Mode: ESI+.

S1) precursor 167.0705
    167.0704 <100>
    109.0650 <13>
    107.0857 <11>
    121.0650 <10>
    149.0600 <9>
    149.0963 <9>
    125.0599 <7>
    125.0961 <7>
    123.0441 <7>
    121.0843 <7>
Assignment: Ion formula C9H11O3+; adduct and structure open. Estimated probability 1.00. RT = 0.6 min.
Fragment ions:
- 167.0704 C9H11O3+ (precursor)
- 149.0600 C9H9O2+
- 125.0599 C7H9O2+
- 123.0441 C7H7O2+
- 121.0650 C8H9O+
- 109.0650 C7H9O+

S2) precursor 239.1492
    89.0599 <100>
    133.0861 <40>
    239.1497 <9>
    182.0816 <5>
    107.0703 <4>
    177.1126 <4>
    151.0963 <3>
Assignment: Ion formula C10H23O6+; adduct and structure open. Likely class: Organooxygen compounds. May be an in-source fragment. Estimated probability 1.00. RT = 0.6 min.
Fragment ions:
- 239.1497 C10H23O6+ (precursor)
- 133.0861 C6H13O3+
- 107.0703 C4H11O3+
- 89.0599 C4H9O2+

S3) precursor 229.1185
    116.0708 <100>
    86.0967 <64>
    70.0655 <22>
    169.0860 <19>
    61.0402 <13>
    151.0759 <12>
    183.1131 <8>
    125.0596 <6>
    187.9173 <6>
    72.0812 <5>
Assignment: Best ion formula, uncertain: C10H17N2O4+. Likely class: Carboxylic acids and derivatives. Estimated probability 0.59. RT = 0.8 min.
Fragment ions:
- 183.1131 C9H15N2O2+
- 169.0860 C9H13O3+
- 151.0759 C9H11O2+
- 125.0596 C7H9O2+
- 116.0708 C5H10NO2+
- 86.0967 C5H12N+
- 72.0812 C4H10N+
- 70.0655 C4H8N+

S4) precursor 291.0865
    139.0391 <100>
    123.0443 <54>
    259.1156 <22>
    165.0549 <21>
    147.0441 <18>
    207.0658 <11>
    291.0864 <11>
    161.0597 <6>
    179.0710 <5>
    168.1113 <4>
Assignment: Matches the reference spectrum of epicatechin. Formula C15H14O6, ion [M+H]+, structure Oc1cc(O)c2c(c1)OC(c1ccc(O)c(O)c1)C(O)C2. Ambiguous: 3`,4,4`,5,7-Pentahydroxyflavan (Oc1cc(O)c2c(c1)OC(c1ccc(O)c(O)c1)CC2O) fits too. Belongs to Phenylpropanoids and polyketides / Flavonoids. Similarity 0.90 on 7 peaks. RT = 1.0 min.
Fragment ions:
- 291.0864 C15H15O6+ (precursor)
- 207.0658 C11H11O4+
- 179.0710 C10H11O3+
- 165.0549 C9H9O3+
- 161.0597 C10H9O2+
- 147.0441 C9H7O2+
- 139.0391 C7H7O3+
- 123.0443 C7H7O2+

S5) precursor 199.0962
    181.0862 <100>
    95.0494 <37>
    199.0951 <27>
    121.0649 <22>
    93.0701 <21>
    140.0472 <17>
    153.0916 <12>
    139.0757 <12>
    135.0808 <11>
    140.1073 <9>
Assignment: C10H15O4+; most likely C10H14O4 as [M+H]+. No structure assigned. Estimated probability 0.89. RT = 1.0 min.
Fragment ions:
- 199.0951 C10H15O4+ (precursor)
- 181.0862 C10H13O3+
- 153.0916 C9H13O2+
- 140.0472 C7H8O3+•
- 139.0757 C8H11O2+
- 135.0808 C9H11O+
- 121.0649 C8H9O+
- 95.0494 C6H7O+
- 93.0701 C7H9+

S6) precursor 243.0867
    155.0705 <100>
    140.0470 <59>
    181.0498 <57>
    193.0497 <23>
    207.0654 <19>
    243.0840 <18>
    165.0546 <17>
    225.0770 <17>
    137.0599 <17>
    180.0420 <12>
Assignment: C11H15O6+; most likely C11H14O6 as [M+H]+. No structure assigned. Likely class: Organooxygen compounds. Estimated probability 0.99. RT = 1.1 min.
Fragment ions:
- 243.0840 C11H15O6+ (precursor)
- 225.0770 C11H13O5+
- 207.0654 C11H11O4+
- 193.0497 C10H9O4+
- 181.0498 C9H9O4+
- 180.0420 C9H8O4+•
- 165.0546 C9H9O3+
- 155.0705 C8H11O3+
- 140.0470 C7H8O3+•
- 137.0599 C8H9O2+
Structure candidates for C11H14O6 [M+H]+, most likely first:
- 0.48 2,3-dihydroxy-1-(4-hydroxy-3,5-dimethoxyphenyl)propan-1-one, COc1cc(C(=O)C(O)CO)cc(OC)c1O
- 0.04 methyl 2-hydroxy-2-(4-hydroxy-3,5-dimethoxyphenyl)acetate, COC(=O)C(O)c1cc(OC)c(O)c(OC)c1
- 0.48 other

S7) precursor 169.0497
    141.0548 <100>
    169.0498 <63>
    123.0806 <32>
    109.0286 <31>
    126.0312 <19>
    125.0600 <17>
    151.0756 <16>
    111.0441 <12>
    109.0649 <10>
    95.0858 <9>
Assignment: C8H9O4+; most likely C8H8O4 as [M+H]+. No structure assigned. Estimated probability 0.96. RT = 1.1 min.
Fragment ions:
- 169.0498 C8H9O4+ (precursor)
- 141.0548 C7H9O3+
- 126.0312 C6H6O3+•
- 125.0600 C7H9O2+
- 111.0441 C6H7O2+
- 109.0286 C6H5O2+
Structure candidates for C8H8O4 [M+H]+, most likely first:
- 0.18 2,6-Dimethoxyquinone, COC1=CC(=O)C=C(OC)C1=O
- 0.14 2,5-Dimethoxy-1,4-benzoquinone, COC1=CC(=O)C(OC)=CC1=O
- 0.05 4,5-dimethoxycyclohexa-3,5-diene-1,2-dione, COC1=CC(=O)C(=O)C=C1OC
- 0.04 3,5-dimethoxycyclohexa-3,5-diene-1,2-dione, COC1=CC(=O)C(=O)C(OC)=C1
- 0.59 other

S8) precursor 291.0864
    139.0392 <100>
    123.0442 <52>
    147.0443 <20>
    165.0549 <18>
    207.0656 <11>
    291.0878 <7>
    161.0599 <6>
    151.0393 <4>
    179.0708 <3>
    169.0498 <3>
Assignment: [M+H]+, C15H14O6, c1(O)ccc(C2Oc3cc(O)cc(O)c3CC2O)cc1O, epicatechin [level 2] The isomer 3`,4,4`,5,7-Pentahydroxyflavan (Oc1cc(O)c2c(c1)OC(c1ccc(O)c(O)c1)CC2O) fits about as well. Compound class: Phenylpropanoids and polyketides / Flavonoids. RT = 1.3 min.
Fragment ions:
- 291.0878 C15H15O6+ (precursor)
- 207.0656 C11H11O4+
- 179.0708 C10H11O3+
- 169.0498 C8H9O4+
- 165.0549 C9H9O3+
- 161.0599 C10H9O2+
- 151.0393 C8H7O3+
- 147.0443 C9H7O2+
- 139.0392 C7H7O3+
- 123.0442 C7H7O2+

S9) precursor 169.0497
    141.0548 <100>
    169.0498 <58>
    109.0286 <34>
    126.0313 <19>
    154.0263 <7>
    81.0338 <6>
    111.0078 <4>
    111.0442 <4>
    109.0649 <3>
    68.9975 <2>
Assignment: Ion formula C8H9O4+; adduct and structure open. Estimated probability 1.00. RT = 1.4 min.
Fragment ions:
- 169.0498 C8H9O4+ (precursor)
- 141.0548 C7H9O3+
- 126.0313 C6H6O3+•
- 109.0286 C6H5O2+
- 81.0338 C5H5O+

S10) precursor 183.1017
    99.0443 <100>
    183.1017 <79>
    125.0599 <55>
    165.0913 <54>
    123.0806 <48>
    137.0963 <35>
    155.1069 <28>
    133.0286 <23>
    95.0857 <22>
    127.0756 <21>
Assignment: Ion formula C10H15O3+; adduct and structure open. Estimated probability 1.00. RT = 1.4 min.
Fragment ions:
- 183.1017 C10H15O3+ (precursor)
- 165.0913 C10H13O2+
- 155.1069 C9H15O2+
- 137.0963 C9H13O+
- 127.0756 C7H11O2+
- 125.0599 C7H9O2+
- 123.0806 C8H11O+
- 99.0443 C5H7O2+
- 95.0857 C7H11+

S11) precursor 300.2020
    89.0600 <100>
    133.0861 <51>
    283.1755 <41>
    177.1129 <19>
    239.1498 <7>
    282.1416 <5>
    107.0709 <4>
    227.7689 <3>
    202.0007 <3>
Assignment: [M+NH4]+ of C12H26O7: Hexaethylene glycol, OCCOCCOCCOCCOCCOCCO. Likely class: Organooxygen compounds. Estimated probability 0.94. RT = 1.5 min.
Fragment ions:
- 283.1755 C12H27O7+
- 239.1498 C10H23O6+ (piece *OCCOCCOCCOCCOCCO)
- 133.0861 C6H13O3+ (piece *CCOCCOCCO)
- 89.0600 C4H9O2+ (piece *CCOCCO)
Structure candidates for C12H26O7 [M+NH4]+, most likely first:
- 0.94 Hexaethylene glycol, OCCOCCOCCOCCOCCOCCO
- 0.06 other

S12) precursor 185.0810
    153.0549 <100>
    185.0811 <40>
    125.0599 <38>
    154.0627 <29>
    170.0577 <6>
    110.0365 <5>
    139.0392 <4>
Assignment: [M+H]+ of 3,4,5-Trimethoxyphenol (C9H12O4); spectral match. c1c(O)cc(OC)c(OC)c1OC. Class: Benzenoids / Phenols. RT = 1.6 min.
Fragment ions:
- 185.0811 C9H13O4+ (precursor)
- 154.0627 C8H10O3+•
- 153.0549 C8H9O3+
- 139.0392 C7H7O3+
- 125.0599 C7H9O2+

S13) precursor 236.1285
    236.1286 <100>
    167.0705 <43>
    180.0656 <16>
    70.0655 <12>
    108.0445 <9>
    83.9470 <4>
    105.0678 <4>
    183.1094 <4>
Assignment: Ion formula C13H18NO3+; adduct and structure open. Estimated probability 0.99. RT = 1.6 min.
Fragment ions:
- 236.1286 C13H18NO3+ (precursor)
- 180.0656 C9H10NO3+
- 167.0705 C9H11O3+
- 108.0445 C6H6NO+
- 70.0655 C4H8N+

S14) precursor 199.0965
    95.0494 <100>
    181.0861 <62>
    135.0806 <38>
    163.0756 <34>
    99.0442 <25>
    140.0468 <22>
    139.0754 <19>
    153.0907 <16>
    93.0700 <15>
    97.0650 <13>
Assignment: C10H15O4+; most likely C10H14O4 as [M+H]+. No structure assigned. Estimated probability 0.83. RT = 1.7 min.
Fragment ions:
- 181.0861 C10H13O3+
- 163.0756 C10H11O2+
- 153.0907 C9H13O2+
- 140.0468 C7H8O3+•
- 139.0754 C8H11O2+
- 135.0806 C9H11O+
- 99.0442 C5H7O2+
- 97.0650 C6H9O+
- 95.0494 C6H7O+
- 93.0700 C7H9+

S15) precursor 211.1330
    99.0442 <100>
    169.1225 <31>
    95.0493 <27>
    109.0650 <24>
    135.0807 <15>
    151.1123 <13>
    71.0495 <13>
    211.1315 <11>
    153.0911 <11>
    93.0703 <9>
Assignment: Ion formula C12H19O3+; adduct and structure open. Estimated probability 1.00. RT = 1.7 min.
Fragment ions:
- 211.1315 C12H19O3+ (precursor)
- 169.1225 C10H17O2+
- 153.0911 C9H13O2+
- 151.1123 C10H15O+
- 135.0807 C9H11O+
- 109.0650 C7H9O+
- 99.0442 C5H7O2+
- 95.0493 C6H7O+
- 93.0703 C7H9+
- 71.0495 C4H7O+

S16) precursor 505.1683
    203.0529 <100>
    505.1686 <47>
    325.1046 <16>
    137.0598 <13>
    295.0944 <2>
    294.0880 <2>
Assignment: [M+Na]+ of Hovetrichoside A (C23H30O11); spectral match. COc1cc(C(CO)C(OC2OC(CO)C(O)C(O)C2O)c2ccc(O)c(OC)c2)ccc1O No standard was run, so an isomer is possible. Belongs to Phenylpropanoids and polyketides > Stilbenes. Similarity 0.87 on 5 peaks. RT = 1.8 min.
Fragment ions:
- 505.1686 C23H30NaO11+ (precursor)
- 325.1046 C17H18NaO5+
- 295.0944 C16H16NaO4+
- 203.0529 C6H12NaO6+
- 137.0598 C8H9O2+

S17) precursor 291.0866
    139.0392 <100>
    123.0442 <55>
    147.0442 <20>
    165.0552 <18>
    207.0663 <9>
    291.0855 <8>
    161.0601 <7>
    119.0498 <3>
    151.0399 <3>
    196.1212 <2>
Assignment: [M+H]+ of epicatechin (C15H14O6); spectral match. Oc1cc(O)c2c(c1)OC(c1ccc(O)c(O)c1)C(O)C2 Ambiguous: 3`,4,4`,5,7-Pentahydroxyflavan (Oc1cc(O)c2c(c1)OC(c1ccc(O)c(O)c1)CC2O) fits too. Class: Phenylpropanoids and polyketides / Flavonoids. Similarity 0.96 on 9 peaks. RT = 1.8 min.
Fragment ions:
- 291.0855 C15H15O6+ (precursor)
- 207.0663 C11H11O4+
- 165.0552 C9H9O3+
- 161.0601 C10H9O2+
- 151.0399 C8H7O3+
- 147.0442 C9H7O2+
- 139.0392 C7H7O3+
- 123.0442 C7H7O2+
- 119.0498 C8H7O+

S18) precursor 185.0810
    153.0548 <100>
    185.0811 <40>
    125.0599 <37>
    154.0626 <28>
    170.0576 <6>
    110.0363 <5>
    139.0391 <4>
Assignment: C9H12O4, seen as [M+H]+. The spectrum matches 3,4,5-Trimethoxyphenol, COc1cc(O)cc(OC)c1OC (MSI level 2). Class: Benzenoids > Phenols. RT = 1.8 min.
Fragment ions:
- 185.0811 C9H13O4+ (precursor)
- 154.0626 C8H10O3+•
- 153.0548 C8H9O3+
- 139.0391 C7H7O3+
- 125.0599 C7H9O2+

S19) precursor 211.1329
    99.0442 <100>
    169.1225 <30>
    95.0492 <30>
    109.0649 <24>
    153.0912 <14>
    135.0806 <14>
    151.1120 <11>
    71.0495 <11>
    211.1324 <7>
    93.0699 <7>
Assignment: Ion formula C12H19O3+; adduct and structure open. Estimated probability 1.00. RT = 2.0 min.
Fragment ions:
- 211.1324 C12H19O3+ (precursor)
- 169.1225 C10H17O2+
- 153.0912 C9H13O2+
- 151.1120 C10H15O+
- 135.0806 C9H11O+
- 109.0649 C7H9O+
- 99.0442 C5H7O2+
- 95.0492 C6H7O+
- 93.0699 C7H9+
- 71.0495 C4H7O+

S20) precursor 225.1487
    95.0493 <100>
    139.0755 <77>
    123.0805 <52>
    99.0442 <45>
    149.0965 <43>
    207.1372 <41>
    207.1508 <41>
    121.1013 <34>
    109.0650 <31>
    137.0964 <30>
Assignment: Ion formula C13H21O3+; adduct and structure open. Estimated probability 1.00. RT = 2.3 min.
Fragment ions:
- 149.0965 C10H13O+
- 139.0755 C8H11O2+
- 137.0964 C9H13O+
- 123.0805 C8H11O+
- 121.1013 C9H13+
- 109.0650 C7H9O+
- 99.0442 C5H7O2+
- 95.0493 C6H7O+

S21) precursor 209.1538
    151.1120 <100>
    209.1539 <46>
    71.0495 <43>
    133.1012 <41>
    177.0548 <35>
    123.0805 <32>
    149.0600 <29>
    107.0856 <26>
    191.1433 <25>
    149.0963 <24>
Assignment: Ion formula C13H21O2+; adduct and structure open. Estimated probability 1.00. RT = 2.4 min.
Fragment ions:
- 209.1539 C13H21O2+ (precursor)
- 191.1433 C13H19O+
- 151.1120 C10H15O+
- 149.0963 C10H13O+
- 133.1012 C10H13+
- 123.0805 C8H11O+
- 107.0856 C8H11+
- 71.0495 C4H7O+

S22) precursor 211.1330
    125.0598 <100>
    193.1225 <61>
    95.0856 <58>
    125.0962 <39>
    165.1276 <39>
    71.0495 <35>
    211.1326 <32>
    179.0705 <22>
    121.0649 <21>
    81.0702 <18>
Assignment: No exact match. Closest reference: 2-(6-hydroxy-6-methyloctyl)-2H-furan-5-one, CCC(C)(O)CCCCCC1C=CC(=O)O1 ([M+H-H2O]+ 209.1536), shifted by +1.9793 (+O -CH2). 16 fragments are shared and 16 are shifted. That gives C12H19O3+. The link is tentative. RT = 2.7 min.
Fragment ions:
- 211.1326 C12H19O3+ (precursor)
- 193.1225 C12H17O2+
- 165.1276 C11H17O+
- 125.0962 C8H13O+
- 125.0598 C7H9O2+
- 121.0649 C8H9O+
- 95.0856 C7H11+
- 81.0702 C6H9+
- 71.0495 C4H7O+

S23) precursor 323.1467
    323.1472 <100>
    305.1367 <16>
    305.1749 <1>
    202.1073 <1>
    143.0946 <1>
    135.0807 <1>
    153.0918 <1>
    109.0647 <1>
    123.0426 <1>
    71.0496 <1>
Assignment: C15H24NaO6+; most likely C15H24O6 as [M+Na]+. No structure assigned. Estimated probability 0.94. RT = 2.7 min.
Fragment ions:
- 323.1472 C15H24NaO6+ (precursor)
- 305.1367 C15H22NaO5+
- 153.0918 C9H13O2+
- 135.0807 C9H11O+
- 123.0426 C5H8NaO2+
- 109.0647 C7H9O+
- 71.0496 C4H7O+

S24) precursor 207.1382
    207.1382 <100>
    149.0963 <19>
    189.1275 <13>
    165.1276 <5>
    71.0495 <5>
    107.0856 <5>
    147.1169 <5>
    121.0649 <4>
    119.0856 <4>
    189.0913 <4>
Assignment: Ion formula C13H19O2+; adduct and structure open. Estimated probability 1.00. RT = 2.9 min.
Fragment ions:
- 207.1382 C13H19O2+ (precursor)
- 189.1275 C13H17O+
- 165.1276 C11H17O+
- 149.0963 C10H13O+
- 147.1169 C11H15+
- 121.0649 C8H9O+
- 119.0856 C9H11+
- 107.0856 C8H11+
- 71.0495 C4H7O+

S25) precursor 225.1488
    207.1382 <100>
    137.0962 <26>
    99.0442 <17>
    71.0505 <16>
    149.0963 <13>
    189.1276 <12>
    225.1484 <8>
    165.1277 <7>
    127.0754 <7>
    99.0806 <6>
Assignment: C13H21O3+; most likely C13H20O3 as [M+H]+. No structure assigned. Estimated probability 0.91. RT = 2.9 min.
Fragment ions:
- 225.1484 C13H21O3+ (precursor)
- 207.1382 C13H19O2+
- 189.1276 C13H17O+
- 165.1277 C11H17O+
- 149.0963 C10H13O+
- 137.0962 C9H13O+
- 127.0754 C7H11O2+
- 99.0806 C6H11O+
- 99.0442 C5H7O2+

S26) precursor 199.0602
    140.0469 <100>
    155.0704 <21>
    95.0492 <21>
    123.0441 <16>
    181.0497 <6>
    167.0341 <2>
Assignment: Syringic acid, C9H10O5, [M+H]+, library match (level 2). SMILES c1(O)c(OC)cc(C(=O)O)cc1OC. Belongs to Benzene and substituted derivatives. RT = 3.1 min.
Fragment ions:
- 181.0497 C9H9O4+
- 167.0341 C8H7O4+
- 155.0704 C8H11O3+
- 140.0469 C7H8O3+•
- 123.0441 C7H7O2+
- 95.0492 C6H7O+

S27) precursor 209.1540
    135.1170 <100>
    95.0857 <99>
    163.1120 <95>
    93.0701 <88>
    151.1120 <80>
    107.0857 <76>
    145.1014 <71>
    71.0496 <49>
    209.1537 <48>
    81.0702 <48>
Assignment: Ion formula C13H21O2+; adduct and structure open. Estimated probability 1.00. RT = 3.4 min.
Fragment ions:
- 209.1537 C13H21O2+ (precursor)
- 163.1120 C11H15O+
- 151.1120 C10H15O+
- 145.1014 C11H13+
- 135.1170 C10H15+
- 107.0857 C8H11+
- 95.0857 C7H11+
- 93.0701 C7H9+
- 81.0702 C6H9+
- 71.0496 C4H7O+

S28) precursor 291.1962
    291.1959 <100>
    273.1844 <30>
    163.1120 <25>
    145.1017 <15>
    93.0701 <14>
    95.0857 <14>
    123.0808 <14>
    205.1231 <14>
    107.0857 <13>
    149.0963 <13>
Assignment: Ion formula C18H27O3+; adduct and structure open. Estimated probability 1.00. RT = 3.7 min.
Fragment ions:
- 291.1959 C18H27O3+ (precursor)
- 273.1844 C18H25O2+
- 205.1231 C13H17O2+
- 163.1120 C11H15O+
- 149.0963 C10H13O+
- 145.1017 C11H13+
- 123.0808 C8H11O+
- 107.0857 C8H11+
- 95.0857 C7H11+
- 93.0701 C7H9+

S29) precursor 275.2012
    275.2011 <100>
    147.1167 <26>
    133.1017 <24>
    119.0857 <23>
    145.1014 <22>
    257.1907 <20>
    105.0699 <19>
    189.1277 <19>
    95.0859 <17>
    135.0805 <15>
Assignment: Ion formula C18H27O2+; adduct and structure open. Estimated probability 1.00. RT = 3.7 min.
Fragment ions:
- 275.2011 C18H27O2+ (precursor)
- 257.1907 C18H25O+
- 189.1277 C13H17O+
- 147.1167 C11H15+
- 145.1014 C11H13+
- 135.0805 C9H11O+
- 133.1017 C10H13+
- 119.0857 C9H11+
- 105.0699 C8H9+
- 95.0859 C7H11+

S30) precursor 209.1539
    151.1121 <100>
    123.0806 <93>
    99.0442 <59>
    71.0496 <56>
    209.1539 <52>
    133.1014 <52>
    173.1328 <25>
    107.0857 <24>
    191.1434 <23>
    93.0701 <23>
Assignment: Ion formula C13H21O2+; adduct and structure open. Estimated probability 1.00. RT = 3.8 min.
Fragment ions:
- 209.1539 C13H21O2+ (precursor)
- 191.1434 C13H19O+
- 173.1328 C13H17+
- 151.1121 C10H15O+
- 133.1014 C10H13+
- 123.0806 C8H11O+
- 107.0857 C8H11+
- 99.0442 C5H7O2+
- 93.0701 C7H9+
- 71.0496 C4H7O+

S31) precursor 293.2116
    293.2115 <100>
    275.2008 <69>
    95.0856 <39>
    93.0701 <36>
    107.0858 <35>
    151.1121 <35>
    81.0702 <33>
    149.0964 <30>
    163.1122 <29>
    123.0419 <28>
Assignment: Ion formula C18H29O3+; adduct and structure open. Likely class: Fatty Acyls. Estimated probability 1.00. RT = 3.9 min.
Fragment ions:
- 293.2115 C18H29O3+ (precursor)
- 275.2008 C18H27O2+
- 163.1122 C11H15O+
- 151.1121 C10H15O+
- 149.0964 C10H13O+
- 107.0858 C8H11+
- 95.0856 C7H11+
- 93.0701 C7H9+
- 81.0702 C6H9+

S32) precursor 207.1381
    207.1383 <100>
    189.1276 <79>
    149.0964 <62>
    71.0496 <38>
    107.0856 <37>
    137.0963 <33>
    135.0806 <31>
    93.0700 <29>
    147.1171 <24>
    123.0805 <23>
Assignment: C13H19O2+; most likely C13H18O2 as [M+H]+. No structure assigned. Estimated probability 0.78. RT = 4.0 min.
Fragment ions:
- 207.1383 C13H19O2+ (precursor)
- 189.1276 C13H17O+
- 149.0964 C10H13O+
- 147.1171 C11H15+
- 137.0963 C9H13O+
- 135.0806 C9H11O+
- 123.0805 C8H11O+
- 107.0856 C8H11+
- 93.0700 C7H9+
- 71.0496 C4H7O+
Structure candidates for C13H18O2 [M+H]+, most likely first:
- 0.07 4-Oxo-b-ionone, CC(=O)C=CC1=C(C)C(=O)CCC1(C)C
- 0.06 CC1=CCC2(O1)C(C)=CC(=O)CC2(C)C
- 0.05 3,5,5-trimethyl-4-[(E)-3-oxobut-1-enyl]cyclohex-3-en-1-one, CC(=O)C=CC1=C(C)CC(=O)CC1(C)C
- 0.82 other

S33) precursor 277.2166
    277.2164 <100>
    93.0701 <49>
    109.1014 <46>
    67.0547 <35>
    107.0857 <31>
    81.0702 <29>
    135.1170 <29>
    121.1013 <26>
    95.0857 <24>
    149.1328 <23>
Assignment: Ion formula C18H29O2+; adduct and structure open. Estimated probability 1.00. RT = 4.5 min.
Fragment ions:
- 277.2164 C18H29O2+ (precursor)
- 149.1328 C11H17+
- 135.1170 C10H15+
- 121.1013 C9H13+
- 109.1014 C8H13+
- 107.0857 C8H11+
- 95.0857 C7H11+
- 93.0701 C7H9+
- 81.0702 C6H9+
- 67.0547 C5H7+

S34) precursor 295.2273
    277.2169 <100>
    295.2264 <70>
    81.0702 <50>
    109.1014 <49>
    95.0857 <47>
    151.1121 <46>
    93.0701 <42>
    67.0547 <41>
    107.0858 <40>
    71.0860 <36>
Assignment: Ion formula C18H31O3+; adduct and structure open. Estimated probability 1.00. RT = 4.5 min.
Fragment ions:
- 295.2264 C18H31O3+ (precursor)
- 277.2169 C18H29O2+
- 151.1121 C10H15O+
- 109.1014 C8H13+
- 107.0858 C8H11+
- 95.0857 C7H11+
- 93.0701 C7H9+
- 81.0702 C6H9+
- 71.0860 C5H11+
- 67.0547 C5H7+

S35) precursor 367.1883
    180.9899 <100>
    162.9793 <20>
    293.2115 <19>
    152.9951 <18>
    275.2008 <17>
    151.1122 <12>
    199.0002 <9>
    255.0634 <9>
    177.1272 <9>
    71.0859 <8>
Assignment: C16H32O7P+; most likely C16H31O7P as [M+H]+. No structure assigned. Estimated probability 0.92. RT = 4.8 min.
Fragment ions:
- 255.0634 C8H16O7P+
- 199.0002 C4H8O7P+
- 180.9899 C4H6O6P+
- 177.1272 C12H17O+
- 162.9793 C4H4O5P+
- 152.9951 C3H6O5P+
- 151.1122 C10H15O+
- 71.0859 C5H11+

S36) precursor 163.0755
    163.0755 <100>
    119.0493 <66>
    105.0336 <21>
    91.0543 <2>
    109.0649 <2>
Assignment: Ion formula C10H11O2+; adduct and structure open. Estimated probability 1.00. RT = 5.1 min.
Fragment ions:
- 163.0755 C10H11O2+ (precursor)
- 119.0493 C8H7O+
- 105.0336 C7H5O+

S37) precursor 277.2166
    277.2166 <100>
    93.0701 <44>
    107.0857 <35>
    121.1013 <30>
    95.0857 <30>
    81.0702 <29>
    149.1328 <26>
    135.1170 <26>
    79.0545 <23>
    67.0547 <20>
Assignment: Ion formula C18H29O2+; adduct and structure open. Estimated probability 1.00. RT = 5.2 min.
Fragment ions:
- 277.2166 C18H29O2+ (precursor)
- 149.1328 C11H17+
- 135.1170 C10H15+
- 121.1013 C9H13+
- 107.0857 C8H11+
- 95.0857 C7H11+
- 93.0701 C7H9+
- 81.0702 C6H9+
- 79.0545 C6H7+
- 67.0547 C5H7+

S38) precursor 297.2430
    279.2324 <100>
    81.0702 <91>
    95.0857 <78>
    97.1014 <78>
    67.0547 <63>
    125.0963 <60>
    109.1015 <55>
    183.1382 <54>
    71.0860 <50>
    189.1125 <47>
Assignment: Ion formula C18H33O3+; adduct and structure open. Estimated probability 1.00. RT = 5.3 min.
Fragment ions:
- 279.2324 C18H31O2+
- 183.1382 C11H19O2+
- 125.0963 C8H13O+
- 109.1015 C8H13+
- 97.1014 C7H13+
- 95.0857 C7H11+
- 81.0702 C6H9+
- 71.0860 C5H11+
- 67.0547 C5H7+

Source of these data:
Sample origin: Homo sapiens
Acquired on: Q Exactive
Extract: methanol-water (4:1)
Material: saliva swab
Time: day 10
Clinical group: Staphylococcus aureus device infection
Method: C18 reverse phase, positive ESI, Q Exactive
Treatment: bacteriophage therapy with antibiotics
Title: Bacteriophage
Tags: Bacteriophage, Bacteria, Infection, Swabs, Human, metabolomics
